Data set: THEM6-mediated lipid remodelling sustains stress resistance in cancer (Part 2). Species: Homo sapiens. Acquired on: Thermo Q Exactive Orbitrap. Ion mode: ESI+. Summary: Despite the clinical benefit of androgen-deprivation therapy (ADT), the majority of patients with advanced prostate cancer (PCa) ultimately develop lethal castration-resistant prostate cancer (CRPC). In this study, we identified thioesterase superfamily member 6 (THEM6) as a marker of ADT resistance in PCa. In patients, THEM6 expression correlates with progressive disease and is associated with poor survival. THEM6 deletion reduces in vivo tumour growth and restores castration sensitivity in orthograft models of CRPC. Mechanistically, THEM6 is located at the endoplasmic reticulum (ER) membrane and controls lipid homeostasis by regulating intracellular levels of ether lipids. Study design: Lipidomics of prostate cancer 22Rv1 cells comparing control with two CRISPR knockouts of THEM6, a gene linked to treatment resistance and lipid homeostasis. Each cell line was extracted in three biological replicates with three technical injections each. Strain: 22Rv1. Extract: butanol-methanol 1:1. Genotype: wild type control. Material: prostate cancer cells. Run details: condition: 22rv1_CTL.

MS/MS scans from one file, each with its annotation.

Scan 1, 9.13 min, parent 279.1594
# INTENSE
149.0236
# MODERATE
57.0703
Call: Ion C16H23O4+, likely [M+H]+ of C16H22O4; structure open. Likely class: Benzene and substituted derivatives.
Candidates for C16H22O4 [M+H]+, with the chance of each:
Dibutyl phthalate, CCCCOC(=O)c1ccccc1C(=O)OCCCC (0.48)
Octyl hydrogen phthalate, CCCCCCCCOC(=O)c1ccccc1C(=O)O (0.10)
Diisobutyl phthalate, CC(C)COC(=O)c1ccccc1C(=O)OCC(C)C (0.06)
Butyl isobutyl phthalate, CCCCOC(=O)c1ccccc1C(=O)OCC(C)C (0.06)
something else (0.30)
Peak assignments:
57.0703 C4H9+
149.0236 C8H5O3+

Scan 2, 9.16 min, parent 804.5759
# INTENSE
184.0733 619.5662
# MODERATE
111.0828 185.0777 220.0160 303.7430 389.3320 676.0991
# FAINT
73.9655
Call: phosphatidylserine; PS 37:1; C43H82NO10P; [M+H]+.
Peak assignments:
220.0160 C10H7NO3P+
619.5662 C40H75O4+

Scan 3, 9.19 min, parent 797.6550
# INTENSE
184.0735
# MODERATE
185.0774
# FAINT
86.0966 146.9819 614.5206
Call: [M+H]+ of SM 41:3;O2, C46H89N2O6P.
Peak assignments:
184.0735 C5H15NO4P+

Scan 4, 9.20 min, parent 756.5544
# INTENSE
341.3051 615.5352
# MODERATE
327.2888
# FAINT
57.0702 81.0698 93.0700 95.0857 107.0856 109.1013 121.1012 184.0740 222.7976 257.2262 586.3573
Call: Level 3: PE 37:3 | C42H78NO8P | [M+H]+.
Peak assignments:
95.0857 C7H11+
121.1012 C9H13+
327.2888 C20H39O3+
341.3051 C21H41O3+
615.5352 C40H71O4+

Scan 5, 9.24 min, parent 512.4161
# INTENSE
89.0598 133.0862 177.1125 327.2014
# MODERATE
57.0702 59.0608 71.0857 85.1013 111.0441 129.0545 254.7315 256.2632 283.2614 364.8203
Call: Ion C26H58NO8+, likely [M+NH4]+ of C26H54O8; structure open. Likely class: Organooxygen compounds.
Candidates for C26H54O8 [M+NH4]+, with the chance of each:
Dodecylheptaglycol, CCCCCCCCCCCCOCCOCCOCCOCCOCCOCCOCCO (0.30)
CCCCCCCCCCC(C)OCCOCCOCCOCCOCCOCCOCCO (in silico) (0.05)
something else (0.65)
Peak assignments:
57.0702 C4H9+
71.0857 C5H11+
85.1013 C6H13+
89.0598 C4H9O2+
111.0441 C6H7O2+
129.0545 C6H9O3+
133.0862 C6H13O3+
177.1125 C8H17O4+
256.2632 C16H34NO+
327.2014 C14H31O8+

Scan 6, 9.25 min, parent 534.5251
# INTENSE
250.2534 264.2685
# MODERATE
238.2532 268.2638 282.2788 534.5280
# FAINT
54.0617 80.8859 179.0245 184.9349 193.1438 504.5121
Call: Lipid: Cer 35:1;O2 (C35H69NO3, [M+H-H2O]+). Sum composition; the individual chains are not resolved.
Peak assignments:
238.2532 C16H32N+
250.2534 C17H32N+
264.2685 C18H34N+
268.2638 C17H34NO+
282.2788 C18H36NO+
504.5121 C34H66NO+ (loss of CH2O)
534.5280 C35H68NO2+ precursor

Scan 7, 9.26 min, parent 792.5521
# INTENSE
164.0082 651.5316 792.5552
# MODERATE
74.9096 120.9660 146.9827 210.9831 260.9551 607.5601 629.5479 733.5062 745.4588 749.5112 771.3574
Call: Ion C43H80NNaO8P+, likely [M+Na]+ of C43H80NO8P; structure open. Likely class: Glycerophospholipids.
Peak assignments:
146.9827 C2H5NaO4P+
164.0082 C2H8NNaO4P+
651.5316 C41H72NaO4+
733.5062 C40H73NNaO7P+•
749.5112 C41H75NaO8P+ (loss of C2H5N)
792.5552 C43H80NNaO8P+ precursor

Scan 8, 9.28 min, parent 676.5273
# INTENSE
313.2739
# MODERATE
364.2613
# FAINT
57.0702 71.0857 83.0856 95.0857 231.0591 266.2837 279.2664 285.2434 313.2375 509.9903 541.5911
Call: Ion C37H75NO7P+, likely [M+H]+ of C37H74NO7P; structure open. Likely class: Glycerophospholipids.
Peak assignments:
285.2434 C17H33O3+
313.2739 C19H37O3+
364.2613 C18H39NO4P+

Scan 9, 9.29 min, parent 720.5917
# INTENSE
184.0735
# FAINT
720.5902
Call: Ion formula C40H83NO7P+; adduct and structure open. Likely class: Glycerophospholipids.
Peak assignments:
184.0735 C5H15NO4P+
720.5902 C40H83NO7P+ precursor

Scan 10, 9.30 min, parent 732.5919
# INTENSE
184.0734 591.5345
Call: ether phosphatidylcholine; PC O-33:1; C41H82NO7P; [M+H]+.
Peak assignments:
184.0734 C5H15NO4P+
591.5345 C38H71O4+

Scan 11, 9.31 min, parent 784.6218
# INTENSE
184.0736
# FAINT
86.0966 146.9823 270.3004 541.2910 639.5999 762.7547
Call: Ion C45H87NO7P+, likely [M+H]+ of C45H86NO7P; structure open. Likely class: Glycerophospholipids.
Peak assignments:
184.0736 C5H15NO4P+

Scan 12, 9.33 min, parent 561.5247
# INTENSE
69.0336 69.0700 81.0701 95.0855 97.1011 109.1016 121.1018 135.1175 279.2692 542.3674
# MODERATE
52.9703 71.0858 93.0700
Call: Precursor ion composition C37H69O3+; no structure assigned.
Peak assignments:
69.0336 C4H5O+
69.0700 C5H9+
71.0858 C5H11+
81.0701 C6H9+
93.0700 C7H9+
95.0855 C7H11+
97.1011 C7H13+
109.1016 C8H13+
121.1018 C9H13+
135.1175 C10H15+
279.2692 C19H35O+

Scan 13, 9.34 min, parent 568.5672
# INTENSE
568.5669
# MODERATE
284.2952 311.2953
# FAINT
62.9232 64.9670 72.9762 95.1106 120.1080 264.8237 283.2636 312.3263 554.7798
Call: Ion formula C36H74NO3+; adduct and structure open. Likely class: Fatty Acyls.
Peak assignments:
283.2636 C18H35O2+
284.2952 C18H38NO+
311.2953 C20H39O2+
312.3263 C20H42NO+
568.5669 C36H74NO3+ precursor

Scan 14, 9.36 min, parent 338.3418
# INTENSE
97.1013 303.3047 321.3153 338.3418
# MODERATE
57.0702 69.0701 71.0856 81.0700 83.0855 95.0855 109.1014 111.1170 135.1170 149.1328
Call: Ion formula C22H44NO+; adduct and structure open. Likely class: Fatty Acyls. May be an in-source fragment.
Peak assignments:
57.0702 C4H9+
69.0701 C5H9+
71.0856 C5H11+
81.0700 C6H9+
83.0855 C6H11+
95.0855 C7H11+
97.1013 C7H13+
109.1014 C8H13+
111.1170 C8H15+
135.1170 C10H15+
149.1328 C11H17+
303.3047 C22H39+ (loss of H2O + NH3)
321.3153 C22H41O+ (loss of NH3)
338.3418 C22H44NO+ precursor

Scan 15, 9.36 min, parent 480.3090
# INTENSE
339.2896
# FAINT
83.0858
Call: [M+H]+ of LPE 18:1, C23H46NO7P (rule-based lipid annotation).
Peak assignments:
339.2896 C21H39O3+

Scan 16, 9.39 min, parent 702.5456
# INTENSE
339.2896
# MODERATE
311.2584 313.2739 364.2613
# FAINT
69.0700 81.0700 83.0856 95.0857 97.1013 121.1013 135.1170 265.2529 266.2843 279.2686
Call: Ion C39H77NO7P+, likely [M+H]+ of C39H76NO7P; structure open.
Peak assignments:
83.0856 C6H11+
95.0857 C7H11+
266.2843 C18H36N+
279.2686 C19H35O+
311.2584 C19H35O3+
313.2739 C19H37O3+
339.2896 C21H39O3+
364.2613 C18H39NO4P+

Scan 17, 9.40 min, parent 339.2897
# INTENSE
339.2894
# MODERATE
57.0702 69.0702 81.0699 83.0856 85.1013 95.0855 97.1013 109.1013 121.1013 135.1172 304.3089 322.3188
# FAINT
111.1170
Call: Ion formula C21H39O3+; adduct and structure open. Likely class: Glycerolipids. May be an in-source fragment.
Peak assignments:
57.0702 C4H9+
69.0702 C5H9+
81.0699 C6H9+
83.0856 C6H11+
85.1013 C6H13+
95.0855 C7H11+
97.1013 C7H13+
109.1013 C8H13+
111.1170 C8H15+
121.1013 C9H13+
135.1172 C10H15+
339.2894 C21H39O3+ precursor

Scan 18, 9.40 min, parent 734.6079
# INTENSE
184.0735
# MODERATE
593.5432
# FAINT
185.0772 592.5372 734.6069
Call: [M+H]+ of PC O-33:0, C41H84NO7P (rule-based lipid annotation).
Peak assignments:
184.0735 C5H15NO4P+
734.6069 C41H85NO7P+ precursor

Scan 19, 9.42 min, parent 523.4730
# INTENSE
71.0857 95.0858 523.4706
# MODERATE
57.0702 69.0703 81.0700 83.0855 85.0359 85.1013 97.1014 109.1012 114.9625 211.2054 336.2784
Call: Ion C33H63O4+, likely [M+H-H2O]+ of C33H64O5; structure open. Likely class: Glycerolipids.
Peak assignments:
57.0702 C4H9+
69.0703 C5H9+
71.0857 C5H11+
81.0700 C6H9+
83.0855 C6H11+
85.1013 C6H13+
95.0858 C7H11+
97.1014 C7H13+
109.1012 C8H13+
211.2054 C14H27O+
523.4706 C33H63O4+ precursor

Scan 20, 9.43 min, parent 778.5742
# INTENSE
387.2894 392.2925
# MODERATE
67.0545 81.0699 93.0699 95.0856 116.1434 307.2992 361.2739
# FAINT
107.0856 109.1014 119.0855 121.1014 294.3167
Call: Ion formula C45H81NO7P+; adduct and structure open. Likely class: Glycerophospholipids.
Peak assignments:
67.0545 C5H7+
81.0699 C6H9+
93.0699 C7H9+
95.0856 C7H11+
116.1434 C7H18N+
119.0855 C9H11+
121.1014 C9H13+
294.3167 C20H40N+
307.2992 C21H39O+
361.2739 C23H37O3+
387.2894 C25H39O3+
392.2925 C20H43NO4P+

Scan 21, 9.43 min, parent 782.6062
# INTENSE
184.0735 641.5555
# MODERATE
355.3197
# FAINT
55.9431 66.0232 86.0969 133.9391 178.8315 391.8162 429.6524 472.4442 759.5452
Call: Ion formula probably C45H85NO7P+. Another ion of the same compound would help confirm this.
Peak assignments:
86.0969 C5H12N+
184.0735 C5H15NO4P+
355.3197 C22H43O3+

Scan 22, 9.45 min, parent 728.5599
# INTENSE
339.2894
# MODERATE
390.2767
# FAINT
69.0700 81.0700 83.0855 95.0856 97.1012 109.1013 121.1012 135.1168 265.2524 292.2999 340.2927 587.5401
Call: Ion C41H79NO7P+, likely [M+H]+ of C41H78NO7P; structure open. Likely class: Glycerophospholipids.
Peak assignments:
95.0856 C7H11+
339.2894 C21H39O3+
390.2767 C20H41NO4P+

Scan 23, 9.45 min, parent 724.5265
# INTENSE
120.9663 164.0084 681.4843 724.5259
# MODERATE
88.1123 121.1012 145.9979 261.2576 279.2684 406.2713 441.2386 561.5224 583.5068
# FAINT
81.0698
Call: Ion C39H76NNaO7P+, likely [M+Na]+ of C39H76NO7P; structure open. Likely class: Glycerophospholipids.
Peak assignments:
81.0698 C6H9+
88.1123 C5H14N+
121.1012 C9H13+
145.9979 C2H6NNaO3P+
164.0084 C2H8NNaO4P+
261.2576 C19H33+
279.2684 C19H35O+
441.2386 C21H39NaO6P+
583.5068 C37H68NaO3+
681.4843 C37H71NaO7P+ (loss of C2H5N)
724.5259 C39H76NNaO7P+ precursor

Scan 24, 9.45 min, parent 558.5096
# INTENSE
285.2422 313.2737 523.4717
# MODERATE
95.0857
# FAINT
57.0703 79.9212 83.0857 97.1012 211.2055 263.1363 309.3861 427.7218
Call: Level 3: DG 14:0_16:0 | C33H64O5 | [M+NH4]+.
Peak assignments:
57.0703 C4H9+
95.0857 C7H11+
285.2422 C17H33O3+
313.2737 C19H37O3+
523.4717 C33H63O4+ (loss of H2O + NH3)

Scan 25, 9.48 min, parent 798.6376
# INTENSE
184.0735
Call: Ion C46H89NO7P+, likely [M+H]+ of C46H88NO7P; structure open. Likely class: Glycerophospholipids.
Peak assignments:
184.0735 C5H15NO4P+

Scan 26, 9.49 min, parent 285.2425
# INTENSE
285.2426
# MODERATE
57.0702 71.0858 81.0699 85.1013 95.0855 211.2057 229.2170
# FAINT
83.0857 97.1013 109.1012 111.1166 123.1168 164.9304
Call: Ion formula C17H33O3+; adduct and structure open. Likely class: Glycerolipids.
Peak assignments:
57.0702 C4H9+
71.0858 C5H11+
81.0699 C6H9+
83.0857 C6H11+
85.1013 C6H13+
95.0855 C7H11+
97.1013 C7H13+
109.1012 C8H13+
111.1166 C8H15+
123.1168 C9H15+
211.2057 C14H27O+ (loss of C3H6O2)
229.2170 C14H29O2+ (loss of C3H4O)
285.2426 C17H33O3+ precursor

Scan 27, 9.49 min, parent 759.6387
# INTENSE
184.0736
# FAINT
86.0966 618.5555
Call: [M+H]+ of SM 38:1;O2, C43H87N2O6P.
Peak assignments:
184.0736 C5H15NO4P+

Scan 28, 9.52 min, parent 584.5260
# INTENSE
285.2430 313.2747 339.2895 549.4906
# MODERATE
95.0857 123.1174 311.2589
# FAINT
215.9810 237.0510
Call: diacylglycerol; DG 14:0_18:1; C35H66O5; [M+NH4]+.
Peak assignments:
95.0857 C7H11+
123.1174 C9H15+
285.2430 C17H33O3+
311.2589 C19H35O3+
313.2747 C19H37O3+
339.2895 C21H39O3+
549.4906 C35H65O4+ (loss of H2O + NH3)

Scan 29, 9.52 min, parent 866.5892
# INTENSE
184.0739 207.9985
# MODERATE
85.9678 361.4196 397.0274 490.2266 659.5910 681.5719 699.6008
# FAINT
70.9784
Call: [M+Na]+ of PS 40:2, C46H86NO10P.
Peak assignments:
207.9985 C3H8NNaO6P+

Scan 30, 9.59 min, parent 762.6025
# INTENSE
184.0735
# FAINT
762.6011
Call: Ion C42H85NO8P+, likely [M+H]+ of C42H84NO8P; structure open. Likely class: Glycerophospholipids.
Peak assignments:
184.0735 C5H15NO4P+
762.6011 C42H85NO8P+ precursor

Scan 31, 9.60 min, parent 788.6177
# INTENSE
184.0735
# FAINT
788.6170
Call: [M+H]+ of PC 36:1, C44H86NO8P.
Peak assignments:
184.0735 C5H15NO4P+
788.6170 C44H87NO8P+ precursor

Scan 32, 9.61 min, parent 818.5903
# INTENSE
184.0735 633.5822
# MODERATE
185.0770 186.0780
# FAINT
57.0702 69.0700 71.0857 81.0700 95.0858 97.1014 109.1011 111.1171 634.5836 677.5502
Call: phosphatidylserine; PS 38:1; C44H84NO10P; [M+H]+.
Peak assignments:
95.0858 C7H11+
633.5822 C41H77O4+

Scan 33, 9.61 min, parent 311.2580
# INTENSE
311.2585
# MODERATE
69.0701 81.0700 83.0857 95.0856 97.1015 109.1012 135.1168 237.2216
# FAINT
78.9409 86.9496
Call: Ion formula C19H35O3+; adduct and structure open.
Peak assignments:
69.0701 C5H9+
81.0700 C6H9+
83.0857 C6H11+
95.0856 C7H11+
97.1015 C7H13+
109.1012 C8H13+
135.1168 C10H15+
237.2216 C16H29O+ (loss of C3H6O2)
311.2585 C19H35O3+ precursor
